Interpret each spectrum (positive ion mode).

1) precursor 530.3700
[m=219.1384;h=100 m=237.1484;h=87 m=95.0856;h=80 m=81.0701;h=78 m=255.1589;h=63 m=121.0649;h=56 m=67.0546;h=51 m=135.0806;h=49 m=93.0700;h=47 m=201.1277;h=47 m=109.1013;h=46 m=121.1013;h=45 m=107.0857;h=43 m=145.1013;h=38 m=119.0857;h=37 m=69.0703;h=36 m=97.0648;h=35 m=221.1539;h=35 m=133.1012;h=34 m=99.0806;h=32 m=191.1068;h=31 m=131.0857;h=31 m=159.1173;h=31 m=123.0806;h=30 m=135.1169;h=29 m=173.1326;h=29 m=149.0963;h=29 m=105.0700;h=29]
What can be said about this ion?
Best ion formula, uncertain: C28H52NO8+. Another ion of the same compound would help confirm this. (p = 0.76). Eluted at 4.9 min.
Fragment ions: 255.1589: C14H23O4+; 237.1484: C14H21O3+; 221.1539: C14H21O2+; 219.1384: C14H19O2+; 201.1277: C14H17O+; 191.1068: C12H15O2+; 173.1326: C13H17+; 159.1173: C12H15+; 149.0963: C10H13O+; 145.1013: C11H13+; 135.1169: C10H15+; 135.0806: C9H11O+; 131.0857: C10H11+; 123.0806: C8H11O+; 121.0649: C8H9O+; 119.0857: C9H11+; 109.1013: C8H13+; 107.0857: C8H11+; 105.0700: C8H9+; 99.0806: C6H11O+; 97.0648: C6H9O+; 95.0856: C7H11+; 93.0700: C7H9+; 81.0701: C6H9+; 69.0703: C5H9+; 67.0546: C5H7+

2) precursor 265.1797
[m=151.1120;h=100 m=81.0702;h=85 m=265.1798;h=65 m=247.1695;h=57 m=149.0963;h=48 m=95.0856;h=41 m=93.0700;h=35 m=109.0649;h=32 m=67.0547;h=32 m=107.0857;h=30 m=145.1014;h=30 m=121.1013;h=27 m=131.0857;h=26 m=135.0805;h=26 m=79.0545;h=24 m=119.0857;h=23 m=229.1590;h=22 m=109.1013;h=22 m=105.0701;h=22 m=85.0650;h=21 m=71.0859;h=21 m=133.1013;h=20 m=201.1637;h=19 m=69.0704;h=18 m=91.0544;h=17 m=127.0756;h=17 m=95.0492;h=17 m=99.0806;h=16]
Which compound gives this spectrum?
The ion is C16H25O3+. (p = 1.00). Eluted at 5.0 min.
Fragment ions: 265.1798: precursor; 247.1695: C16H23O2+ (H2O lost); 229.1590: C16H21O+ (2 H2O lost); 201.1637: C15H21+ (CH2O2 + H2O lost); 151.1120: C10H15O+; 149.0963: C10H13O+; 145.1014: C11H13+; 135.0805: C9H11O+; 131.0857: C10H11+; 127.0756: C7H11O2+; 119.0857: C9H11+; 109.1013: C8H13+; 109.0649: C7H9O+; 107.0857: C8H11+; 105.0701: C8H9+; 99.0806: C6H11O+; 95.0856: C7H11+; 95.0492: C6H7O+; 93.0700: C7H9+; 91.0544: C7H7+; 85.0650: C5H9O+; 81.0702: C6H9+; 79.0545: C6H7+; 71.0859: C5H11+; 69.0704: C5H9+; 67.0547: C5H7+

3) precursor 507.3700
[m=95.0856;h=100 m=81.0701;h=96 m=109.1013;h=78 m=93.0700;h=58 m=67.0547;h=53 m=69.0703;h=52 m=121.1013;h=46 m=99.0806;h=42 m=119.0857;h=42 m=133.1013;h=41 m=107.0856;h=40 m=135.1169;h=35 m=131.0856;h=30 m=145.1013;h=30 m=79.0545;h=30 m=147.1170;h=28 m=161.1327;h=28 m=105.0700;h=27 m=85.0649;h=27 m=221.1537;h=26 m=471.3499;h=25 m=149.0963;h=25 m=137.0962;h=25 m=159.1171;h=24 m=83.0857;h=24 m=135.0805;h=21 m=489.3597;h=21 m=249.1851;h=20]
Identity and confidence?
The ion is C30H51O6+. (p = 1.00). Eluted at 5.0 min.
Fragment ions: 489.3597: C30H49O5+ (H2O lost); 471.3499: C30H47O4+ (2 H2O lost); 249.1851: C16H25O2+; 221.1537: C14H21O2+; 161.1327: C12H17+; 159.1171: C12H15+; 149.0963: C10H13O+; 147.1170: C11H15+; 145.1013: C11H13+; 137.0962: C9H13O+; 135.1169: C10H15+; 135.0805: C9H11O+; 131.0856: C10H11+; 119.0857: C9H11+; 109.1013: C8H13+; 107.0856: C8H11+; 105.0700: C8H9+; 99.0806: C6H11O+; 95.0856: C7H11+; 93.0700: C7H9+; 85.0649: C5H9O+; 83.0857: C6H11+; 81.0701: C6H9+; 79.0545: C6H7+; 69.0703: C5H9+; 67.0547: C5H7+

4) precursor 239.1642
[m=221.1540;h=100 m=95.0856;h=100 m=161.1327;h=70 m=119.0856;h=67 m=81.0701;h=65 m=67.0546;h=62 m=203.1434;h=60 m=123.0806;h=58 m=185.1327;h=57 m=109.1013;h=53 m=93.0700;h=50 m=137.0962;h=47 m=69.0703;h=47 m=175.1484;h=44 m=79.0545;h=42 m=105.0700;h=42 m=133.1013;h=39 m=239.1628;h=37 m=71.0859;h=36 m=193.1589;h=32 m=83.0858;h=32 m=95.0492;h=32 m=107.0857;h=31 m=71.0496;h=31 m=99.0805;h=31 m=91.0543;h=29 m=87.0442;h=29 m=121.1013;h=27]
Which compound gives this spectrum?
The ion is C14H23O3+. (p = 1.00). Eluted at 5.0 min.
Fragment ions: 239.1628: precursor; 221.1540: C14H21O2+ (H2O lost); 203.1434: C14H19O+ (2 H2O lost); 193.1589: C13H21O+ (CH2O2 lost); 185.1327: C14H17+ (3 H2O lost); 175.1484: C13H19+ (CH2O2 + H2O lost); 161.1327: C12H17+ (C2H6O3 lost); 137.0962: C9H13O+; 123.0806: C8H11O+; 119.0856: C9H11+; 109.1013: C8H13+; 107.0857: C8H11+; 105.0700: C8H9+; 99.0805: C6H11O+; 95.0856: C7H11+; 95.0492: C6H7O+; 93.0700: C7H9+; 91.0543: C7H7+; 87.0442: C4H7O2+; 83.0858: C6H11+; 81.0701: C6H9+; 79.0545: C6H7+; 71.0859: C5H11+; 71.0496: C4H7O+; 69.0703: C5H9+; 67.0546: C5H7+

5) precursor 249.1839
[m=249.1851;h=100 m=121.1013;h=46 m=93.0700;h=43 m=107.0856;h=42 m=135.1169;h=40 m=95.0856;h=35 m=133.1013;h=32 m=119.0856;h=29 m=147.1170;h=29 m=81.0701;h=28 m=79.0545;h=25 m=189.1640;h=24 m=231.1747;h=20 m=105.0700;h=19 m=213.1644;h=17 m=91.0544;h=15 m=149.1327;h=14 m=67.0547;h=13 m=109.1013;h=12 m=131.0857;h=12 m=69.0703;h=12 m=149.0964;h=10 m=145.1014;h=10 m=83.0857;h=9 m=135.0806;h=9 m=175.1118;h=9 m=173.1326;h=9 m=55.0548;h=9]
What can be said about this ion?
The ion is C16H25O2+. (p = 1.00) Possibly an in-source product of scan 3. Eluted at 5.0 min.
Fragment ions: 249.1851: precursor; 231.1747: C16H23O+ (H2O lost); 213.1644: C16H21+ (2 H2O lost); 189.1640: C14H21+ (C2H4O2 lost); 175.1118: C12H15O+ (C4H10O lost); 173.1326: C13H17+ (C3H8O2 lost); 149.1327: C11H17+; 149.0964: C10H13O+; 147.1170: C11H15+; 145.1014: C11H13+; 135.1169: C10H15+; 135.0806: C9H11O+; 131.0857: C10H11+; 119.0856: C9H11+; 109.1013: C8H13+; 107.0856: C8H11+; 105.0700: C8H9+; 95.0856: C7H11+; 93.0700: C7H9+; 91.0544: C7H7+; 83.0857: C6H11+; 81.0701: C6H9+; 79.0545: C6H7+; 69.0703: C5H9+; 67.0547: C5H7+; 55.0548: C4H7+

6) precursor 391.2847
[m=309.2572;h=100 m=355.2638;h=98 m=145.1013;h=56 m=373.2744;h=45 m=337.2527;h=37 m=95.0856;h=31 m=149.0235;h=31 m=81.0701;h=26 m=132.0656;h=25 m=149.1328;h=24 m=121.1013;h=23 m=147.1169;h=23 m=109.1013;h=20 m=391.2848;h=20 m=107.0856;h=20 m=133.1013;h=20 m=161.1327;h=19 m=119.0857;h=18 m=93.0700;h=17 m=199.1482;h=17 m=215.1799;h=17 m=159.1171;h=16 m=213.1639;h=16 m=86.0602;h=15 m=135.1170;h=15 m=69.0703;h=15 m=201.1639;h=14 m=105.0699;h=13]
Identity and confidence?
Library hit: 12-Ketolithocholic acid; C24H38O4; [M+H]+; CC(CCC(=O)O)C1CCC2C3CCC4CC(O)CCC4(C)C3CC(=O)C12C. Eluted at 5.0 min.
Fragment ions: 391.2848: precursor; 373.2744: C24H37O3+ (H2O lost); 355.2638: C24H35O2+ (2 H2O lost); 337.2527: C24H33O+ (3 H2O lost); 309.2572: C23H33+ (CH6O4 lost); 215.1799: C16H23+; 213.1639: C16H21+; 201.1639: C15H21+; 199.1482: C15H19+; 161.1327: C12H17+; 159.1171: C12H15+; 149.1328: C11H17+; 147.1169: C11H15+; 145.1013: C11H13+; 135.1170: C10H15+; 119.0857: C9H11+; 109.1013: C8H13+; 107.0856: C8H11+; 105.0699: C8H9+; 95.0856: C7H11+; 93.0700: C7H9+; 81.0701: C6H9+

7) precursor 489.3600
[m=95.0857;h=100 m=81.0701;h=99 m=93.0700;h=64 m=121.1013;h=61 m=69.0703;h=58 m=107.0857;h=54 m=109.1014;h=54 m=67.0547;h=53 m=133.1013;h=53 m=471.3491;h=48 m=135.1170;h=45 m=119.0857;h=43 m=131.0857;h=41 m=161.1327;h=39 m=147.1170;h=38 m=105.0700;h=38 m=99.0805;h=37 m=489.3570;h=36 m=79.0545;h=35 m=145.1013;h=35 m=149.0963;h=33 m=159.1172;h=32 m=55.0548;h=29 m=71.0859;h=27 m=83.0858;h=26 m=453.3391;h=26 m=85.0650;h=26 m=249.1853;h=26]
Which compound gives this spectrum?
The ion is C30H49O5+. (p = 1.00). Eluted at 5.0 min.
Fragment ions: 489.3570: precursor; 471.3491: C30H47O4+ (H2O lost); 453.3391: C30H45O3+ (2 H2O lost); 249.1853: C16H25O2+; 161.1327: C12H17+; 159.1172: C12H15+; 149.0963: C10H13O+; 147.1170: C11H15+; 145.1013: C11H13+; 135.1170: C10H15+; 131.0857: C10H11+; 119.0857: C9H11+; 109.1014: C8H13+; 107.0857: C8H11+; 105.0700: C8H9+; 99.0805: C6H11O+; 95.0857: C7H11+; 93.0700: C7H9+; 85.0650: C5H9O+; 83.0858: C6H11+; 81.0701: C6H9+; 79.0545: C6H7+; 71.0859: C5H11+; 69.0703: C5H9+; 67.0547: C5H7+; 55.0548: C4H7+

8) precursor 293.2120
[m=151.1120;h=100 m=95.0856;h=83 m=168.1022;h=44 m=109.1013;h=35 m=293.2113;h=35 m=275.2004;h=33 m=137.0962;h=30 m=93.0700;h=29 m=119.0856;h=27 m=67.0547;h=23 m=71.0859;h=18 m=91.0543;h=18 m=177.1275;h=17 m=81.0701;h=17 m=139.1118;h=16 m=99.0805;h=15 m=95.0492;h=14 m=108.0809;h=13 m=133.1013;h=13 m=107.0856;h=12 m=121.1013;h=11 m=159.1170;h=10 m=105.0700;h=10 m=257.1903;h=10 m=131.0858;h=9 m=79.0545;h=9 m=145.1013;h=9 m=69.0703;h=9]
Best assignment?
The ion is C18H29O3+. (p = 1.00). Eluted at 4.9 min.
Fragment ions: 293.2113: precursor; 275.2004: C18H27O2+ (H2O lost); 257.1903: C18H25O+ (2 H2O lost); 177.1275: C12H17O+; 159.1170: C12H15+; 151.1120: C10H15O+; 145.1013: C11H13+; 139.1118: C9H15O+; 137.0962: C9H13O+; 131.0858: C10H11+; 119.0856: C9H11+; 109.1013: C8H13+; 107.0856: C8H11+; 105.0700: C8H9+; 99.0805: C6H11O+; 95.0856: C7H11+; 95.0492: C6H7O+; 93.0700: C7H9+; 91.0543: C7H7+; 81.0701: C6H9+; 79.0545: C6H7+; 71.0859: C5H11+; 69.0703: C5H9+; 67.0547: C5H7+

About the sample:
Mass spectrometer: Q Exactive
Method: C18 positive ESI, Q Exactive
Run type: blank
Title: Amerindians UrbanizationGradient
